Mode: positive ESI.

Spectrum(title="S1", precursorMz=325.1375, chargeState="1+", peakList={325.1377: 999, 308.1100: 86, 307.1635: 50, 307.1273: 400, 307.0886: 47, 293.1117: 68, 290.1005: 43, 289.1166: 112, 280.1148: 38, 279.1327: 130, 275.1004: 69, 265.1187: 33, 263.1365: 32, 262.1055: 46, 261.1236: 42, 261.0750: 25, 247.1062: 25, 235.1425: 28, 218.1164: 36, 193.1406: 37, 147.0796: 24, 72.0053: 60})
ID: Composition C15H21N2O6+; not identified further. Estimated probability 0.99. RT = 149 s.
Annotated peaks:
- 147.0796 = C10H11O+ (loss of C5H10N2O5)
- 218.1164 = C13H16NO2+ (loss of C2H5NO4)
- 235.1425 = C13H19N2O2+ (loss of C2H2O4)
- 247.1062 = C13H15N2O3+ (loss of C2H6O3)
- 261.0750 = C14H13O5+ (loss of CH8N2O)
- 262.1055 = C14H16NO4+ (loss of CH5NO2)
- 275.1004 = C14H15N2O4+ (loss of CH6O2)
- 279.1327 = C14H19N2O4+ (loss of CH2O2)
- 289.1166 = C15H17N2O4+ (loss of 2 H2O)
- 290.1005 = C15H16NO5+ (loss of H2O + NH3)
- 293.1117 = C14H17N2O5+ (loss of CH4O)
- 307.1273 = C15H19N2O5+ (loss of H2O)
- 325.1377 = C15H21N2O6+ precursor

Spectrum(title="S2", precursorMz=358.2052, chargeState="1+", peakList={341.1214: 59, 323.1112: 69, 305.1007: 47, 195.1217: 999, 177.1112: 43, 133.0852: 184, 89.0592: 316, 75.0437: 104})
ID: Likely formula C14H28O9 ([M+NH4]+, ion C14H32NO9+). Estimated probability 0.96. RT = 155 s.
Annotated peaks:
- 75.0437 = C3H7O2+
- 89.0592 = C4H9O2+
- 133.0852 = C6H13O3+
- 177.1112 = C8H17O4+ (loss of C6H15NO5)
- 195.1217 = C8H19O5+ (loss of C6H13NO4)

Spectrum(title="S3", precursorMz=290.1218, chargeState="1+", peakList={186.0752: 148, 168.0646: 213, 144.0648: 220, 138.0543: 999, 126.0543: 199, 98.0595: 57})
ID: Composition C12H20NO7+; not identified further. Class: Organooxygen compounds. Estimated probability 1.00. RT = 150 s.
Annotated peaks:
- 98.0595 = C5H8NO+ (loss of C7H12O6)
- 126.0543 = C6H8NO2+ (loss of C6H12O5)
- 138.0543 = C7H8NO2+ (loss of C5H12O5)
- 144.0648 = C6H10NO3+ (loss of C6H10O4)
- 168.0646 = C8H10NO3+ (loss of C4H10O4)
- 186.0752 = C8H12NO4+ (loss of C4H8O3)

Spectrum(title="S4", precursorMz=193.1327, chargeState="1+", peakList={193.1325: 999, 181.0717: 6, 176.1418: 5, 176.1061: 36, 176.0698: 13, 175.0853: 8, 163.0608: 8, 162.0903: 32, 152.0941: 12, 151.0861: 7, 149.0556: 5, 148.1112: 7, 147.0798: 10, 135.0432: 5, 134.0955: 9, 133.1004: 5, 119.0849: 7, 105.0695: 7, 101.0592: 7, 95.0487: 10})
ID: Composition C11H17N2O+; not identified further. Estimated probability 0.96. RT = 153 s.
Annotated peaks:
- 95.0487 = C6H7O+ (loss of C5H10N2)
- 105.0695 = C8H9+ (loss of C3H8N2O)
- 119.0849 = C9H11+ (loss of C2H6N2O)
- 133.1004 = C10H13+ (loss of CH4N2O)
- 134.0955 = C9H12N+ (loss of C2H5NO)
- 147.0798 = C10H11O+ (loss of CH6N2)
- 148.1112 = C10H14N+ (loss of CH3NO)
- 151.0861 = C8H11N2O+ (loss of C3H6)
- 152.0941 = C8H12N2O+•
- 162.0903 = C10H12NO+ (loss of CH5N)
- 176.1061 = C11H14NO+ (loss of NH3)
- 193.1325 = C11H17N2O+ precursor

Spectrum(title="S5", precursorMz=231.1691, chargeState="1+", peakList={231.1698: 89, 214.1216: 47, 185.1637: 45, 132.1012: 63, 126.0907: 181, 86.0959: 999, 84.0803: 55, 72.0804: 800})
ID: [M+H]+ of C11H22N2O3. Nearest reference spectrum ValylIsoleucine, CCC(C)C(NC(=O)C(N)C(C)C)C(=O)O; the fit is partial, so an isomer is as likely. Alternative with the same formula: Leucylvaline (CC(C)CC(N)C(=O)NC(C(=O)O)C(C)C). RT = 150 s.
Annotated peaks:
- 72.0804 = C4H10N+ (loss of C7H13NO3)
- 84.0803 = C5H10N+ (loss of C6H13NO3)
- 86.0959 = C5H12N+ (loss of C6H11NO3)
- 132.1012 = C6H14NO2+ (loss of C5H9NO)
- 185.1637 = C10H21N2O+ (loss of CH2O2)
- 231.1698 = C11H23N2O3+ precursor

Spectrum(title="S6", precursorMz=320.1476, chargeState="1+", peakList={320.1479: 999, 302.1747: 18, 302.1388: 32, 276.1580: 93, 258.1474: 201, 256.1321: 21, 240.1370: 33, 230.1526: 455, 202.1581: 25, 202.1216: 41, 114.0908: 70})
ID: Likely formula C17H21NO5 ([M+H]+, ion C17H22NO5+). Estimated probability 0.87. RT = 163 s.
Annotated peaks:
- 114.0908 = C6H12NO+
- 202.1216 = C13H16NO+ (loss of C4H6O4)
- 202.1581 = C14H20N+ (loss of C3H2O5)
- 230.1526 = C15H20NO+ (loss of C2H2O4)
- 240.1370 = C16H18NO+ (loss of CH4O4)
- 256.1321 = C16H18NO2+ (loss of CH2O2 + H2O)
- 258.1474 = C16H20NO2+ (loss of CH2O3)
- 276.1580 = C16H22NO3+ (loss of CO2)
- 320.1479 = C17H22NO5+ precursor

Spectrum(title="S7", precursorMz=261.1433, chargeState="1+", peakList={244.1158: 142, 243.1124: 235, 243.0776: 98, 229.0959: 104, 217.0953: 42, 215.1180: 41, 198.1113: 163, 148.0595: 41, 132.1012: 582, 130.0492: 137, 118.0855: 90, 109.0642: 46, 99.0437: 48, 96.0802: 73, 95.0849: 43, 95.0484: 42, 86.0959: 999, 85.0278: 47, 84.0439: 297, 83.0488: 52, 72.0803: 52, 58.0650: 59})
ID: Likely formula C11H20N2O5 ([M+H]+, ion C11H21N2O5+). Class: Carboxylic acids and derivatives. Estimated probability 0.96. RT = 157 s.
Possible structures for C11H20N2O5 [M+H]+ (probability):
- 0.30 gamma-Glutamylleucine, CC(C)CC(NC(=O)CCC(N)C(=O)O)C(=O)O
- 0.11 gamma-Glu-Ile, CCC(C)C(NC(=O)CCC(N)C(=O)O)C(=O)O
- 0.59 other
Annotated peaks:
- 58.0650 = C3H8N+
- 72.0803 = C4H10N+ (loss of C7H11NO5)
- 83.0488 = C5H7O+ (loss of C6H14N2O4)
- 84.0439 = C4H6NO+ (loss of C7H15NO4)
- 85.0278 = C4H5O2+ (loss of C7H16N2O3)
- 86.0959 = C5H12N+ (loss of C6H9NO5)
- 95.0484 = C6H7O+ (loss of C5H14N2O4)
- 95.0849 = C7H11+ (loss of C4H10N2O5)
- 96.0802 = C6H10N+ (loss of C5H11NO5)
- 99.0437 = C5H7O2+ (loss of C6H14N2O3)
- 109.0642 = C7H9O+ (loss of C4H12N2O4)
- 118.0855 = C5H12NO2+ (loss of C6H9NO3)
- 130.0492 = C5H8NO3+ (loss of C6H13NO2)
- 132.1012 = C6H14NO2+ (loss of C5H7NO3)
- 148.0595 = C5H10NO4+ (loss of C6H11NO)
- 198.1113 = C10H16NO3+ (loss of CH5NO2)
- 244.1158 = C11H18NO5+ (loss of NH3)

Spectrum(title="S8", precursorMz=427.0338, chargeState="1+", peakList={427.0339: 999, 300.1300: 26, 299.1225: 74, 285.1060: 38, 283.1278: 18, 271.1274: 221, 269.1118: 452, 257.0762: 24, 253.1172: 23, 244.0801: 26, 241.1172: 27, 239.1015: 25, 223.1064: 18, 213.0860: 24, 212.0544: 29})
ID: Unknown. RT = 158 s

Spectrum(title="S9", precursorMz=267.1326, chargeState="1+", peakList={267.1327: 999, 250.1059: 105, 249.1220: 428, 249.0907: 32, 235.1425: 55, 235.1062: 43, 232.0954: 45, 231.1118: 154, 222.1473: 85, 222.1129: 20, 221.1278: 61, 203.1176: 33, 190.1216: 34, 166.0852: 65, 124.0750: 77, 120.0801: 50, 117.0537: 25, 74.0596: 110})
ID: Likely formula C13H18N2O4 ([M+H]+, ion C13H19N2O4+). Estimated probability 0.74. RT = 160 s.
Annotated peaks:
- 74.0596 = C3H8NO+ (loss of C10H11NO3)
- 117.0537 = C5H9O3+ (loss of C8H10N2O)
- 120.0801 = C8H10N+ (loss of C5H9NO4)
- 124.0750 = C7H10NO+ (loss of C6H9NO3)
- 166.0852 = C9H12NO2+ (loss of C4H7NO2)
- 190.1216 = C12H16NO+ (loss of CH3NO3)
- 203.1176 = C12H15N2O+ (loss of CH2O2 + H2O)
- 221.1278 = C12H17N2O2+ (loss of CH2O2)
- 231.1118 = C13H15N2O2+ (loss of 2 H2O)
- 232.0954 = C13H14NO3+ (loss of H2O + NH3)
- 235.1062 = C12H15N2O3+ (loss of CH4O)
- 249.1220 = C13H17N2O3+ (loss of H2O)
- 250.1059 = C13H16NO4+ (loss of NH3)
- 267.1327 = C13H19N2O4+ precursor

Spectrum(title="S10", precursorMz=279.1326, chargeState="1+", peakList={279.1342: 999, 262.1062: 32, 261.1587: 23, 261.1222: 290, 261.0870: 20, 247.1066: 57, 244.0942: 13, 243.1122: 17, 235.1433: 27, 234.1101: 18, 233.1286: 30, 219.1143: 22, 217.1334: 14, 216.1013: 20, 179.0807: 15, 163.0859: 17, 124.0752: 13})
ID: No confident match or formula. RT = 160 s

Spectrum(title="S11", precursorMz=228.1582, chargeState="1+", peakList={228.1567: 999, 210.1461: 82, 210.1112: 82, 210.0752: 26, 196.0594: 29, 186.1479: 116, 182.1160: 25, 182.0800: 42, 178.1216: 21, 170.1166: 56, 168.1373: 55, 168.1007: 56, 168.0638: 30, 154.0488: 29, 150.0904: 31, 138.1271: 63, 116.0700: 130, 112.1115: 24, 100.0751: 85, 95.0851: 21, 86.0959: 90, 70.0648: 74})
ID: Likely formula C12H21NO3 ([M+H]+, ion C12H22NO3+). Estimated probability 0.84. RT = 157 s.
Annotated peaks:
- 70.0648 = C4H8N+ (loss of C8H14O3)
- 86.0959 = C5H12N+ (loss of C7H10O3)
- 95.0851 = C7H11+ (loss of C5H11NO3)
- 100.0751 = C5H10NO+ (loss of C7H12O2)
- 112.1115 = C7H14N+ (loss of C5H8O3)
- 116.0700 = C5H10NO2+ (loss of C7H12O)
- 138.1271 = C9H16N+ (loss of C3H6O3)
- 150.0904 = C9H12NO+ (loss of C3H10O2)
- 168.1007 = C9H14NO2+ (loss of C3H8O)
- 168.1373 = C10H18NO+ (loss of C2H4O2)
- 170.1166 = C9H16NO2+ (loss of C3H6O)
- 178.1216 = C11H16NO+ (loss of CH6O2)
- 182.1160 = C10H16NO2+ (loss of C2H6O)
- 186.1479 = C10H20NO2+ (loss of C2H2O)
- 228.1567 = C12H22NO3+ precursor

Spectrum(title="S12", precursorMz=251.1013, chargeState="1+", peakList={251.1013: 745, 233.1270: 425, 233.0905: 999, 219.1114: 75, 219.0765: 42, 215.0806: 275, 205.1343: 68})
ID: Composition C12H15N2O4+; not identified further. Estimated probability 0.99. RT = 159 s.
Annotated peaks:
- 215.0806 = C12H11N2O2+ (loss of 2 H2O)
- 233.0905 = C12H13N2O3+ (loss of H2O)
- 251.1013 = C12H15N2O4+ precursor

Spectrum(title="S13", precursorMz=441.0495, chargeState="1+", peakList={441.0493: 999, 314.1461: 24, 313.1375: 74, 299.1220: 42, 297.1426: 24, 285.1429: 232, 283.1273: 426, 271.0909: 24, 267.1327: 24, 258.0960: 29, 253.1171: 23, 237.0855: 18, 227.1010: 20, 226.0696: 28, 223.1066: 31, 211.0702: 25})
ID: No annotation. RT = 163 s

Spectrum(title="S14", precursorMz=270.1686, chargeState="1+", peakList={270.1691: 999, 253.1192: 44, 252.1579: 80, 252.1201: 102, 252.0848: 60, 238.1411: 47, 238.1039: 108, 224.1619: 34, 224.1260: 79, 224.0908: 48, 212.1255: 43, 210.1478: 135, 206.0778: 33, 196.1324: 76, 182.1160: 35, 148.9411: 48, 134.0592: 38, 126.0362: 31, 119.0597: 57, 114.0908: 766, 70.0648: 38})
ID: Composition C14H24NO4+; not identified further. Estimated probability 0.91. RT = 161 s.
Annotated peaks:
- 70.0648 = C4H8N+
- 114.0908 = C6H12NO+ (loss of C8H12O3)
- 134.0592 = C8H8NO+ (loss of C6H16O3)
- 182.1160 = C10H16NO2+ (loss of C4H8O2)
- 196.1324 = C11H18NO2+ (loss of C3H6O2)
- 210.1478 = C12H20NO2+ (loss of C2H4O2)
- 224.1260 = C12H18NO3+ (loss of C2H6O)
- 252.1579 = C14H22NO3+ (loss of H2O)
- 270.1691 = C14H24NO4+ precursor

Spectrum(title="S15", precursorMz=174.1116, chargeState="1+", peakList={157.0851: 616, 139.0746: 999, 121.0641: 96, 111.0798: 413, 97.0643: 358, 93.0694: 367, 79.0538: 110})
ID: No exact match. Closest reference: gamma-Octanolactone, CCCCC1CCC(=O)O1 ([M+NH4]+ 160.1332), shifted by +13.9793 (+O -H2). So [M+NH4]+ of C8H12O3. Likely change: CH2 oxidized to a carbonyl. The scaffold is a hypothesis. RT = 157 s.
Annotated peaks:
- 79.0538 = C6H7+ (loss of C2H9NO3)
- 97.0643 = C6H9O+ (loss of C2H7NO2)
- 111.0798 = C7H11O+ (loss of CH5NO2)
- 121.0641 = C8H9O+ (loss of 2 H2O + NH3)
- 139.0746 = C8H11O2+ (loss of H2O + NH3)
- 157.0851 = C8H13O3+ (loss of NH3)

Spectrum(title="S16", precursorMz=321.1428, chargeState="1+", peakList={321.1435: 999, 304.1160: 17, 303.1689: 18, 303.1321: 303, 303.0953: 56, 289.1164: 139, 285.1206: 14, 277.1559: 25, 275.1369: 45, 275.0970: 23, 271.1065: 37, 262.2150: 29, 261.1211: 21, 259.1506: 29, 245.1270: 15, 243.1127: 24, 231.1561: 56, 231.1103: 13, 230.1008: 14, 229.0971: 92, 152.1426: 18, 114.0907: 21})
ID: Composition C16H21N2O5+; not identified further. Estimated probability 1.00. RT = 162 s.
Annotated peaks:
- 114.0907 = C6H12NO+
- 152.1426 = C10H18N+ (loss of C6H3NO5)
- 245.1270 = C14H17N2O2+ (loss of C2H4O3)
- 261.1211 = C14H17N2O3+ (loss of C2H4O2)
- 271.1065 = C15H15N2O3+ (loss of CH6O2)
- 275.1369 = C15H19N2O3+ (loss of CH2O2)
- 289.1164 = C15H17N2O4+ (loss of CH4O)
- 303.1321 = C16H19N2O4+ (loss of H2O)
- 304.1160 = C16H18NO5+ (loss of NH3)
- 321.1435 = C16H21N2O5+ precursor

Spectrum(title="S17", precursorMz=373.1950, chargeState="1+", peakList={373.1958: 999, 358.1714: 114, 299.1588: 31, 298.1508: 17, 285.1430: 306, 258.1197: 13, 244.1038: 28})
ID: Likely formula C17H28N2O7 ([M+H]+, ion C17H29N2O7+). Class: Carboxylic acids and derivatives. Estimated probability 0.94. RT = 160 s.
Annotated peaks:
- 285.1430 = C13H21N2O5+ (loss of C4H8O2)
- 299.1588 = C14H23N2O5+ (loss of C3H6O2)
- 358.1714 = C16H26N2O7+•
- 373.1958 = C17H29N2O7+ precursor

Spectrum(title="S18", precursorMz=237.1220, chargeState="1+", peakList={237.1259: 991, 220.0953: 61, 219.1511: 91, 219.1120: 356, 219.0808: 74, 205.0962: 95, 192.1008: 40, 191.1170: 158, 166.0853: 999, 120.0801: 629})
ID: Not annotated. RT = 158 s

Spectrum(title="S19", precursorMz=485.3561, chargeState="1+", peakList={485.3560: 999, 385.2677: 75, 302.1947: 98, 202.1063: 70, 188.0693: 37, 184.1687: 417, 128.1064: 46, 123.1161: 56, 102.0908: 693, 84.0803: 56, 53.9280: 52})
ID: Likely formula C26H48N2O6 ([M+H]+, ion C26H49N2O6+). Estimated probability 0.97. RT = 149 s.
Possible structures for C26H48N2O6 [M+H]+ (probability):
- 0.49 CC1(C)CC(OC(=O)CCC(=O)OC2CC(C)(C)N(CCO)C(C)(C)C2)CC(C)(C)N1CCO
- 0.05 CCON1C(C)(C)CC(OC(=O)CCC(=O)OC2CC(C)(C)N(OCC)C(C)(C)C2)CC1(C)C
- 0.46 other
Annotated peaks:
- 84.0803 = C5H10N+
- 102.0908 = C5H12NO+
- 123.1161 = C9H15+
- 128.1064 = C7H14NO+
- 184.1687 = C11H22NO+
- 188.0693 = C11H10NO2+
- 202.1063 = C9H16NO4+
- 302.1947 = C15H28NO5+ (loss of C11H21NO)
- 385.2677 = C20H37N2O5+ (loss of C6H12O)
- 485.3560 = C26H49N2O6+ precursor

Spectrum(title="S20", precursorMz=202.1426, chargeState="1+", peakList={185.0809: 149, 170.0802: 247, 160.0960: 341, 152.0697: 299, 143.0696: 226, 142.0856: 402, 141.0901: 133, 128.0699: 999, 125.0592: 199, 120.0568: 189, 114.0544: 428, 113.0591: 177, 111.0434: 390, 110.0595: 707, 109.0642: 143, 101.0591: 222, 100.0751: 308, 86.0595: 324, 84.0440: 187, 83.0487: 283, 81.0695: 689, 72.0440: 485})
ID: Likely formula C10H19NO3 ([M+H]+, ion C10H20NO3+). Estimated probability 0.87. RT = 158 s.
Annotated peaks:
- 72.0440 = C3H6NO+ (loss of C7H14O2)
- 81.0695 = C6H9+ (loss of C4H11NO3)
- 83.0487 = C5H7O+ (loss of C5H13NO2)
- 84.0440 = C4H6NO+ (loss of C6H14O2)
- 86.0595 = C4H8NO+ (loss of C6H12O2)
- 100.0751 = C5H10NO+ (loss of C5H10O2)
- 101.0591 = C5H9O2+ (loss of C5H11NO)
- 109.0642 = C7H9O+ (loss of C3H11NO2)
- 110.0595 = C6H8NO+ (loss of C4H12O2)
- 111.0434 = C6H7O2+ (loss of C4H13NO)
- 113.0591 = C6H9O2+ (loss of C4H11NO)
- 114.0544 = C5H8NO2+ (loss of C5H12O)
- 120.0568 = C8H8O+•
- 125.0592 = C7H9O2+ (loss of C3H11NO)
- 128.0699 = C6H10NO2+ (loss of C4H10O)
- 141.0901 = C8H13O2+ (loss of C2H7NO)
- 142.0856 = C7H12NO2+ (loss of C3H8O)
- 143.0696 = C7H11O3+ (loss of C3H9N)
- 160.0960 = C7H14NO3+ (loss of C3H6)

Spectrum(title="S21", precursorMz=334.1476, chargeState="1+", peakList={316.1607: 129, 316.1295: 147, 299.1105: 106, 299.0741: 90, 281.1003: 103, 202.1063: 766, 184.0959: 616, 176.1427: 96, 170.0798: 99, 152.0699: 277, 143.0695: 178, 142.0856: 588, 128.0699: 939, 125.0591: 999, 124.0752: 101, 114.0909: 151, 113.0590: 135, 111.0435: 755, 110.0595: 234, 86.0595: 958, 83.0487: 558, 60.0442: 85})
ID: Composition C14H24NO8+; not identified further. Estimated probability 0.91. RT = 151 s.
Annotated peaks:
- 83.0487 = C5H7O+
- 111.0435 = C6H7O2+
- 113.0590 = C6H9O2+
- 125.0591 = C7H9O2+
- 143.0695 = C7H11O3+ (loss of C7H13NO5)
- 152.0699 = C8H10NO2+ (loss of C6H14O6)
- 170.0798 = C8H12NO3+ (loss of C6H12O5)
- 176.1427 = C12H18N+ (loss of C2H6O8)
- 184.0959 = C9H14NO3+ (loss of C5H10O5)
- 202.1063 = C9H16NO4+ (loss of C5H8O4)
- 281.1003 = C14H17O6+ (loss of 2 H2O + NH3)
- 299.1105 = C14H19O7+ (loss of H2O + NH3)

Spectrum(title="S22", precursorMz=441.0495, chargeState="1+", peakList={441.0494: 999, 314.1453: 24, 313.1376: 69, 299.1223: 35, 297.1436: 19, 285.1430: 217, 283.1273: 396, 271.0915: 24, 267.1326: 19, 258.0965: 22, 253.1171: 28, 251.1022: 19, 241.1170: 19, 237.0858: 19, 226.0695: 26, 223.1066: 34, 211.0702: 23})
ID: Unassigned. RT = 157 s

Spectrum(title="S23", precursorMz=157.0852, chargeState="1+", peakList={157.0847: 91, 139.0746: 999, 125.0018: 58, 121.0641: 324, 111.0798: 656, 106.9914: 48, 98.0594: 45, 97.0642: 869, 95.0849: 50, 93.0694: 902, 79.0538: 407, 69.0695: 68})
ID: Composition C8H13O3+; not identified further. Estimated probability 1.00. RT = 156 s.
Annotated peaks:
- 69.0695 = C5H9+ (loss of C3H4O3)
- 79.0538 = C6H7+ (loss of C2H6O3)
- 93.0694 = C7H9+ (loss of CH2O2 + H2O)
- 95.0849 = C7H11+ (loss of CH2O3)
- 97.0642 = C6H9O+ (loss of C2H4O2)
- 111.0798 = C7H11O+ (loss of CH2O2)
- 121.0641 = C8H9O+ (loss of 2 H2O)
- 139.0746 = C8H11O2+ (loss of H2O)
- 157.0847 = C8H13O3+ precursor

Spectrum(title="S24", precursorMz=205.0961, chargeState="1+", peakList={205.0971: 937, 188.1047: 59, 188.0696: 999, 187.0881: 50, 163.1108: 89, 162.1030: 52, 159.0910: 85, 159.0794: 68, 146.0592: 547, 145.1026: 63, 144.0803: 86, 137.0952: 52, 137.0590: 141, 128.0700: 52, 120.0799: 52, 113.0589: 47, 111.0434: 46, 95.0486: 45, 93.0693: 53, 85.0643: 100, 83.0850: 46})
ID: Likely formula C11H12N2O2 ([M+H]+, ion C11H13N2O2+). Estimated probability 1.00. RT = 152 s.
Possible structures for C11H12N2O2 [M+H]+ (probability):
- 0.30 Tryptophan, NC(Cc1c[nH]c2ccccc12)C(=O)O
- 0.10 2-(1H-indol-3-ylmethylamino)acetic acid, O=C(O)CNCc1c[nH]c2ccccc12
- 0.60 other
Annotated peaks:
- 85.0643 = C5H9O+ (loss of C6H4N2O)
- 93.0693 = C7H9+ (loss of C4H4N2O2)
- 95.0486 = C6H7O+ (loss of C5H6N2O)
- 111.0434 = C6H7O2+ (loss of C5H6N2)
- 113.0589 = C6H9O2+ (loss of C5H4N2)
- 120.0799 = C8H10N+ (loss of C3H3NO2)
- 128.0700 = C6H10NO2+ (loss of C5H3N)
- 137.0590 = C8H9O2+ (loss of C3H4N2)
- 137.0952 = C9H13O+ (loss of C2N2O)
- 144.0803 = C10H10N+ (loss of CH3NO2)
- 146.0592 = C9H8NO+ (loss of C2H5NO)
- 159.0910 = C10H11N2+ (loss of CH2O2)
- 188.0696 = C11H10NO2+ (loss of NH3)
- 205.0971 = C11H13N2O2+ precursor

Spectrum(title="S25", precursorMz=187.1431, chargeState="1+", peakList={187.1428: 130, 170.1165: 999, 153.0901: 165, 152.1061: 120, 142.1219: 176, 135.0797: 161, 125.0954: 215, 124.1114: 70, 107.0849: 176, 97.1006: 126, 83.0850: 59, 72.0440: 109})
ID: Composition C9H19N2O2+; not identified further. Estimated probability 1.00. RT = 164 s.
Possible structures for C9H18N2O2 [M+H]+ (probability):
- 0.37 nonanediamide, NC(=O)CCCCCCCC(N)=O
- 0.63 other
Annotated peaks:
- 72.0440 = C3H6NO+ (loss of C6H13NO)
- 83.0850 = C6H11+ (loss of C3H8N2O2)
- 97.1006 = C7H13+ (loss of C2H6N2O2)
- 107.0849 = C8H11+ (loss of CH8N2O2)
- 124.1114 = C8H14N+ (loss of CH5NO2)
- 125.0954 = C8H13O+ (loss of CH6N2O)
- 142.1219 = C8H16NO+ (loss of CH3NO)
- 152.1061 = C9H14NO+ (loss of H2O + NH3)
- 170.1165 = C9H16NO2+ (loss of NH3)
- 187.1428 = C9H19N2O2+ precursor

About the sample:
Listed for the study as a whole: environmental samples, Synechococcus
Acquired on: Q Exactive Plus
Preparation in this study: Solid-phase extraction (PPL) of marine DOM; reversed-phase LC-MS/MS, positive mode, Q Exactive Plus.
Method: positive mode MS2, Q Exactive Plus
Material: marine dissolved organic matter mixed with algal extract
Title: DOM Inter-Laboratory-LCMS-2021-Lab030
Repository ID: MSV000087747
